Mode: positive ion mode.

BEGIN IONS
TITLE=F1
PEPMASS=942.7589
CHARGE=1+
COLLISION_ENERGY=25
79.0552 222 C6H7+
81.0708 299 C6H9+
83.0865 100 C6H11+
91.0552 369 C7H7+
93.0708 284 C7H9+
95.0865 329 C7H11+
105.0707 228 C8H9+
107.0864 161 C8H11+
109.1021 194 C8H13+
117.0707 255 C9H9+
119.0864 272 C9H11+
121.1019 175
129.0706 147 C10H9+
131.0862 360 C10H11+
133.1019 195 C10H13+
135.1176 105 C10H15+
143.0862 124 C11H11+
145.1018 239 C11H13+
147.1176 126 C11H15+
157.1019 120 C12H13+
159.1176 210 C12H15+
161.1332 110 C12H17+
171.1175 133 C13H15+
173.1334 152 C13H17+
185.1333 140 C14H17+
187.1493 96 C14H19+
199.1492 99 C15H19+
201.1646 290 C15H21+
239.2381 95 C16H31O+
267.2120 150 C20H27+
293.2281 90 C22H29+
313.2749 690
385.2757 112 C25H37O3+
597.4908 699 C39H65O4+
623.5065 999 C41H67O4+
669.4907 236 C45H65O4+
END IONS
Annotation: Level 3: TG 58:11 | C61H96O6 | [M+NH4]+. Eluted at 15.7 min.

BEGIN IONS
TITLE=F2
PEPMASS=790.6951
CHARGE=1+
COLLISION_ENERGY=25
79.0554 41 C6H7+
81.0708 201 C6H9+
83.0865 122 C6H11+
85.1025 62 C6H13+
93.0710 42 C7H9+
95.0865 248 C7H11+
97.1021 152 C7H13+
107.0864 42 C8H11+
109.1020 148 C8H13+
111.1179 41 C8H15+
121.1021 100
121.8503 33
123.1181 102 C9H15+
135.1178 63 C10H15+
137.1337 42 C10H17+
161.1341 72 C12H17+
163.1483 48
179.1444 69 C12H19O+
226.7974 76
239.2386 94 C16H31O+
247.2420 33
263.2383 44 C18H31O+
265.2542 66 C18H33O+
313.2758 114 C19H37O3+
339.2920 68 C21H39O3+
491.4140 162 C31H55O4+
493.4289 348 C31H57O4+
517.4271 649
519.4408 146
521.4593 128 C33H61O4+
545.4594 54 C35H61O4+
549.4910 241 C35H65O4+
575.4006 40
575.5054 862
577.5215 999
603.5423 102
END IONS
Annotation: Lipid: TG 46:3 (C49H88O6, [M+NH4]+). Eluted at 15.8 min.

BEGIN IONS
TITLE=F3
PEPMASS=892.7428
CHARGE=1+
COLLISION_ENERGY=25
79.0553 156 C6H7+
81.0709 334 C6H9+
83.0865 150 C6H11+
91.0552 167 C7H7+
93.0709 197 C7H9+
95.0865 322 C7H11+
97.1021 97 C7H13+
105.0707 104 C8H9+
107.0864 120 C8H11+
109.1021 161 C8H13+
117.0706 109 C9H9+
119.0863 149 C9H11+
121.1020 239
123.1176 132 C9H15+
131.0864 151 C10H11+
133.1019 159 C10H13+
135.1176 159 C10H15+
145.1018 101 C11H13+
147.1175 88 C11H15+
159.1176 101 C12H15+
161.1332 91 C12H17+
171.1176 86 C13H15+
201.1649 87 C15H21+
203.1803 90 C15H23+
313.2765 130 C19H37O3+
317.2096 85
547.4746 999 C35H63O4+
571.4741 187
573.4924 143 C37H65O4+
575.5061 97 C37H67O4+
595.4768 80 C39H63O4+
619.4661 159 C40H61NO4+•
621.4906 274 C41H65O4+
623.5059 138
625.5214 219
647.5034 86
END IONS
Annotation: [M+NH4]+ of TG 54:8, C57H94O6 (rule-based lipid annotation). Only the total of carbons and double bonds is known. Eluted at 15.8 min.

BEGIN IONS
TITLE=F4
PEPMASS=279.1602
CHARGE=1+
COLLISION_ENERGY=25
81.0710 32
95.0864 42 C7H11+
149.0241 999 C8H5O3+
END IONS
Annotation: The ion is C16H23O4+. Confidence 1.00. Eluted at 15.8 min.

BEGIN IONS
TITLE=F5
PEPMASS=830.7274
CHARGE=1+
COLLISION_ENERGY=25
81.0708 265 C6H9+
83.0865 132 C6H11+
93.0707 64 C7H9+
95.0864 302 C7H11+
97.1020 128 C7H13+
109.1021 371 C8H13+
111.1175 67 C8H15+
121.1017 168
123.1177 210 C9H15+
135.1172 186 C10H15+
137.1336 67 C10H17+
147.1177 72 C11H15+
149.1336 76 C11H17+
163.1488 87 C12H19+
203.1803 93 C15H23+
221.1912 90 C15H25O+
237.2226 95 C16H29O+
263.2378 128
311.2600 72 C19H35O3+
313.2754 107 C19H37O3+
337.2746 157
531.4468 85 C34H59O4+
533.4589 999 C34H61O4+
545.4580 116
547.4750 278 C35H63O4+
552.5072 84
557.4548 159
559.4747 985 C36H63O4+
561.4914 92 C36H65O4+
573.4891 606
574.4930 125
575.5055 467
585.4909 87 C38H65O4+
587.5065 77 C38H67O4+
599.5048 108
830.7343 936 C52H96NO6+ (precursor)
END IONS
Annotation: [M+NH4]+ of TG 49:4, C52H92O6 (rule-based lipid annotation). Only the total of carbons and double bonds is known. Eluted at 15.9 min.

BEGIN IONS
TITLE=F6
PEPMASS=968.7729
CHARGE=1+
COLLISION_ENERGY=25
79.0551 115 C6H7+
81.0707 142 C6H9+
83.0865 49 C6H11+
85.1021 54 C6H13+
91.0551 158 C7H7+
93.0707 130 C7H9+
95.0864 163 C7H11+
105.0706 101 C8H9+
107.0864 71 C8H11+
109.1019 88 C8H13+
117.0706 107 C9H9+
119.0862 120 C9H11+
121.1017 77
123.1172 45 C9H15+
129.0704 55 C10H9+
131.0861 156 C10H11+
133.1019 94 C10H13+
135.1174 45 C10H15+
143.0859 62 C11H11+
145.1017 102 C11H13+
147.1172 47 C11H15+
157.1017 55 C12H13+
159.1175 75 C12H15+
161.1328 50
169.1020 51 C13H13+
171.1175 60 C13H15+
173.1329 58
185.1329 48
201.1642 63
213.1649 41 C16H21+
239.2374 48
293.2271 73
311.2375 70
313.2743 134
623.5056 999
695.5057 161
END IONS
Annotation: triacylglycerol; TG 60:12; C63H98O6; [M+NH4]+. Sum composition; the individual chains are not resolved. Eluted at 15.9 min.

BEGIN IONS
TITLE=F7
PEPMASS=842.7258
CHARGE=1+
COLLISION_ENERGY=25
79.0551 32
81.0708 153 C6H9+
83.0865 74 C6H11+
91.0552 34
93.0708 50 C7H9+
95.0864 146 C7H11+
97.1021 48 C7H13+
107.0863 47 C8H11+
109.1020 94 C8H13+
119.0862 32
121.1019 100
123.1175 67 C9H15+
133.1019 41 C10H13+
135.1175 94 C10H15+
137.1331 35
149.1329 58 C11H17+
203.1808 30
215.1802 51
233.1908 106
237.2220 44
239.2376 36
265.2529 35
311.2592 62
313.2750 54
339.2901 46
521.4583 168
543.4432 153 C35H59O4+
545.4581 121
547.4725 42
549.4893 85
569.4577 166
571.4741 253
573.4892 118
575.5052 999
END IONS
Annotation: Lipid: TG 50:5 (C53H92O6, [M+NH4]+). Eluted at 15.9 min.

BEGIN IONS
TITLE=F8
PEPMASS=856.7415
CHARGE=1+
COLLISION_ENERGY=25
79.0552 53 C6H7+
81.0708 290 C6H9+
83.0864 112 C6H11+
93.0710 99 C7H9+
95.0865 297 C7H11+
97.1021 65 C7H13+
107.0867 82 C8H11+
109.1020 166 C8H13+
111.1177 46 C8H15+
121.1018 182
123.1175 158 C9H15+
133.1020 51 C10H13+
135.1176 150 C10H15+
137.1335 71 C10H17+
147.1180 68 C11H15+
149.1331 112 C11H17+
161.1335 66 C12H17+
163.1495 54 C12H19+
175.1489 53 C13H19+
219.2115 44
237.2223 68 C16H29O+
261.2229 74 C18H29O+
263.2382 139 C18H31O+
337.2757 75 C21H37O3+
557.4608 85 C36H61O4+
559.4744 999
561.4900 397
571.4733 336
573.4894 555
575.5055 67
585.4901 827
587.5050 171
597.4897 75
599.5057 342
839.7109 58
856.7482 339 C54H98NO6+ (precursor)
END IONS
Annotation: [M+NH4]+ of TG 51:5, C54H94O6 (rule-based lipid annotation). Eluted at 15.9 min.

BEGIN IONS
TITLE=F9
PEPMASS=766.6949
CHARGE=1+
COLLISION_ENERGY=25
81.0708 104 C6H9+
83.0865 79 C6H11+
85.1022 67 C6H13+
95.0865 154 C7H11+
97.1022 69 C7H13+
102.1287 45 C6H16N+
109.1020 87 C8H13+
121.1017 40
123.1177 46 C9H15+
135.1176 43 C10H15+
137.1329 42 C10H17+
155.1438 113 C10H19O+
183.1753 35
239.2380 59 C16H31O+
265.2534 82
467.4123 639 C29H55O4+
493.4274 999 C31H57O4+
495.4427 248
521.4587 278
523.4720 37
549.4898 285
577.5215 699
END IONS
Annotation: Level 3: TG 44:1 | C47H88O6 | [M+NH4]+. Eluted at 16.0 min.

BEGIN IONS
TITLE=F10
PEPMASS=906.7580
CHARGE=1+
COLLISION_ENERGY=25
79.0553 60 C6H7+
81.0708 178 C6H9+
83.0865 85 C6H11+
85.1022 43 C6H13+
91.0551 72 C7H7+
93.0708 85 C7H9+
95.0865 217 C7H11+
97.1021 47 C7H13+
105.0708 43 C8H9+
107.0866 62 C8H11+
109.1020 131 C8H13+
117.0707 43 C9H9+
119.0863 59 C9H11+
121.1022 97
123.1175 85 C9H15+
131.0863 58 C10H11+
133.1019 62 C10H13+
135.1174 83 C10H15+
145.1017 46 C11H13+
147.1175 45 C11H15+
149.1333 42 C11H17+
161.1328 49 C12H17+
225.2228 45 C15H29O+
227.1798 45
263.2373 42
293.2271 62
299.2592 47
311.2359 60
561.4902 999
605.5551 77 C39H73O4+
607.5690 47 C39H75O4+
609.4909 147 C40H65O4+
621.4898 62
635.5068 60 C42H67O4+
647.5071 167 C43H67O4+
848.6892 56
END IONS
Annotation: triacylglycerol; TG 55:8; C58H96O6; [M+NH4]+. Only the total of carbons and double bonds is known. Eluted at 16.0 min.

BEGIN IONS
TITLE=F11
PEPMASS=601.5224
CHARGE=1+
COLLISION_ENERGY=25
79.0552 35 C6H7+
81.0709 210 C6H9+
83.0865 101 C6H11+
85.1020 13 C6H13+
91.0552 12 C7H7+
93.0708 52 C7H9+
95.0865 211 C7H11+
97.0660 9 C6H9O+
97.1021 80 C7H13+
105.0706 15 C8H9+
107.0863 48 C8H11+
109.1021 133 C8H13+
111.0813 15 C7H11O+
111.1176 27 C8H15+
113.0969 14 C7H13O+
119.0861 14 C9H11+
121.1021 89
123.1176 78 C9H15+
133.1020 34 C10H13+
135.1176 82 C10H15+
137.1331 39 C10H17+
147.1173 18 C11H15+
149.1334 48 C11H17+
151.1490 25 C11H19+
153.1288 16 C10H17O+
161.1328 26 C12H17+
163.1488 31 C12H19+
165.1649 18 C12H21+
175.1487 22 C13H19+
177.1639 16
245.2276 18 C18H29+
247.2432 25 C18H31+
263.2381 61 C18H31O+
265.2537 84
319.2653 12 C21H35O2+
601.5218 999 C39H69O4+ (precursor)
END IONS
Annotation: Ion C39H69O4+, likely [M+H-H2O]+ of C39H70O5; structure open. Confidence 0.95. Eluted at 16.1 min.

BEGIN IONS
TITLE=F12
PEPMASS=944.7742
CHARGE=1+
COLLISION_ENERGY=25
79.0551 187 C6H7+
81.0708 261 C6H9+
85.1021 90 C6H13+
91.0551 305 C7H7+
93.0707 209 C7H9+
95.0864 300 C7H11+
105.0707 219 C8H9+
107.0862 135 C8H11+
109.1020 175 C8H13+
117.0706 171 C9H9+
119.0862 277 C9H11+
121.1020 168
131.0861 232 C10H11+
133.1017 246 C10H13+
135.1175 93 C10H15+
143.0860 100 C11H11+
145.1016 147 C11H13+
147.1174 137 C11H15+
157.1017 111 C12H13+
159.1174 111 C12H15+
161.1330 104 C12H17+
171.1174 155 C13H15+
173.1333 104 C13H17+
185.1329 103
199.1488 92 C15H19+
201.1646 120 C15H21+
203.1801 365 C15H23+
239.2381 91 C16H31O+
269.2273 203
287.2381 101
311.2361 92
313.2746 748
385.2754 113
599.5058 718
623.5057 999
671.5061 258
END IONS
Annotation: [M+NH4]+ of TG 58:10, C61H98O6 (rule-based lipid annotation). Sum composition; the individual chains are not resolved. Eluted at 16.1 min.

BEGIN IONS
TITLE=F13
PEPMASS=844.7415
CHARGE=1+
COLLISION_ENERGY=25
79.0552 46 C6H7+
81.0707 219 C6H9+
83.0865 95 C6H11+
93.0709 67 C7H9+
95.0864 211 C7H11+
97.1021 67 C7H13+
99.0813 34
107.0863 59 C8H11+
109.1019 136 C8H13+
121.1018 126
123.1176 115 C9H15+
133.1018 43 C10H13+
135.1172 111 C10H15+
137.1329 60 C10H17+
147.1173 39
149.1335 61 C11H17+
161.1338 42 C12H17+
163.1485 39
217.1957 39
219.2116 46 C16H27+
235.2065 35
237.2225 77 C16H29O+
239.2387 41 C16H31O+
261.2220 86
263.2382 70 C18H31O+
311.2594 53
313.2744 53
337.2720 50
545.4598 135 C35H61O4+
547.4740 614
549.4897 399
571.4740 603
573.4896 999
575.5051 488
599.5055 130
601.5215 41
END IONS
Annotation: triacylglycerol; TG 50:4; C53H94O6; [M+NH4]+. Eluted at 16.2 min.

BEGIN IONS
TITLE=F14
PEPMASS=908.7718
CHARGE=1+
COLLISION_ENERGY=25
79.0551 100 C6H7+
81.0708 320 C6H9+
83.0864 132 C6H11+
91.0552 133 C7H7+
93.0708 106 C7H9+
95.0863 318 C7H11+
97.1021 80 C7H13+
105.0707 103 C8H9+
107.0864 111 C8H11+
109.1019 180 C8H13+
119.0862 121 C9H11+
121.1018 198
123.1174 114 C9H15+
131.0861 103 C10H11+
133.1019 143 C10H13+
135.1174 135 C10H15+
145.1018 78 C11H13+
147.1174 79 C11H15+
149.1329 84 C11H17+
161.1330 80 C12H17+
171.1179 79 C13H15+
201.1649 99 C15H21+
203.1802 190 C15H23+
269.2267 116
287.2379 106
325.2746 170
337.2745 214
561.4884 202
575.5048 275
587.5054 999
611.5054 324
623.5048 237
635.5053 91
637.5224 86 C42H69O4+
649.5244 97 C43H69O4+
850.7041 73
END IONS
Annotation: Lipid: TG 55:7 (C58H98O6, [M+NH4]+). Eluted at 16.2 min.

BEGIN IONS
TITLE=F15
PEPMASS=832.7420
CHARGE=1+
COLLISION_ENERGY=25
81.0708 123 C6H9+
83.0865 78 C6H11+
95.0865 125 C7H11+
97.1021 57 C7H13+
109.1022 73 C8H13+
111.1176 34
121.1021 86
123.1176 64 C9H15+
135.1175 78 C10H15+
137.1331 35
149.1334 42 C11H17+
219.2117 33
237.2224 81 C16H29O+
251.2381 36
311.2599 34
533.4589 146 C34H61O4+
535.4747 295 C34H63O4+
547.4744 427
561.4901 999
573.4904 201 C37H65O4+
575.5063 113 C37H67O4+
587.5046 80
601.5227 34
END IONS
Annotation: Lipid: TG 49:3 (C52H94O6, [M+NH4]+). Sum composition; the individual chains are not resolved. Eluted at 16.2 min.

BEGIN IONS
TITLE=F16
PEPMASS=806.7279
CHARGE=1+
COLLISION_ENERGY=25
81.0708 156 C6H9+
83.0865 93 C6H11+
85.1020 55 C6H13+
95.0864 157 C7H11+
97.1021 82 C7H13+
109.1021 116 C8H13+
111.1176 42 C8H15+
121.1019 83
123.1174 78 C9H15+
135.1175 102 C10H15+
137.1330 50 C10H17+
149.1334 38
184.0741 72
211.2066 30
219.2120 41 C16H27+
225.2223 35
237.2225 82 C16H29O+
239.2385 30
507.4427 300
509.4584 181
521.4578 281
533.4584 374
535.4741 999
547.4739 407
549.4898 183
561.4902 366 C36H65O4+
563.5061 110 C36H67O4+
575.5058 195
589.5187 44
603.5353 34
END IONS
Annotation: triacylglycerol; TG 47:2; C50H92O6; [M+NH4]+. Eluted at 16.2 min.

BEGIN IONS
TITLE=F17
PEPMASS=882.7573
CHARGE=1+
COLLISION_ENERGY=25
79.0552 105 C6H7+
81.0709 343 C6H9+
83.0865 166 C6H11+
91.0551 126 C7H7+
93.0709 141 C7H9+
95.0865 417 C7H11+
97.1021 114 C7H13+
105.0706 94 C8H9+
107.0864 104 C8H11+
109.1020 205 C8H13+
117.0709 92 C9H9+
119.0864 131 C9H11+
121.1021 189
123.1176 133 C9H15+
131.0863 130 C10H11+
133.1019 112 C10H13+
135.1176 144 C10H15+
145.1016 102 C11H13+
201.1650 157 C15H21+
267.2121 102 C20H27+
273.2226 103 C19H29O+
285.2234 97 C20H29O+
299.2597 130 C18H35O3+
313.2747 153
325.2757 114 C20H37O3+
339.2910 114 C21H39O3+
561.4905 500 C36H65O4+
563.5055 999
575.5060 982 C37H67O4+
580.5396 123
583.4761 159 C38H63O4+
585.4914 184 C38H65O4+
597.4903 108
609.4878 311
623.5058 165
882.7628 127 C56H100NO6+ (precursor)
END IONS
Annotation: Level 3: TG 53:6 | C56H96O6 | [M+NH4]+. Eluted at 16.2 min.

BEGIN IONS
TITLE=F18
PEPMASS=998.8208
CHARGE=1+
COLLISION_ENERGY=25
79.0553 534 C6H7+
81.0708 849 C6H9+
83.0866 257 C6H11+
91.0552 725 C7H7+
93.0708 595 C7H9+
95.0864 713 C7H11+
105.0708 445 C8H9+
107.0865 352 C8H11+
109.1020 500 C8H13+
117.0707 372 C9H9+
119.0863 538 C9H11+
121.1019 509
129.0706 207 C10H9+
131.0862 616 C10H11+
133.1020 570 C10H13+
135.1175 371 C10H15+
143.0863 207 C11H11+
145.1018 414 C11H13+
147.1172 298 C11H15+
157.1020 258 C12H13+
159.1175 310 C12H15+
161.1334 269 C12H17+
171.1175 339 C13H15+
173.1335 259 C13H17+
185.1332 220 C14H17+
201.1646 329 C15H21+
203.1806 311 C15H23+
339.2926 443 C21H39O3+
625.5222 780 C41H69O4+
649.5242 312 C43H69O4+
651.5379 873 C43H71O4+
652.5414 433
653.5507 999
677.5544 384 C45H73O4+
699.5396 314 C47H71O4+
725.5559 273 C49H73O4+
END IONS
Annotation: [M+NH4]+ of TG 62:11, C65H104O6 (rule-based lipid annotation). Eluted at 16.4 min.

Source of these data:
Sample origin: Mus musculus
Mass spectrometer: Thermo Q Exactive Plus Orbitrap
Sample: material: liver; method: positive mode, reversed phase C18; time: 16 weeks; treatment: high-fat diet; genotype: LBP overexpression knock-in (LBP KI/KI); chromatography: Reversed phase; ACQUITY UPLC CSH C18 (100 x 2.1mm,1.7um)
Study: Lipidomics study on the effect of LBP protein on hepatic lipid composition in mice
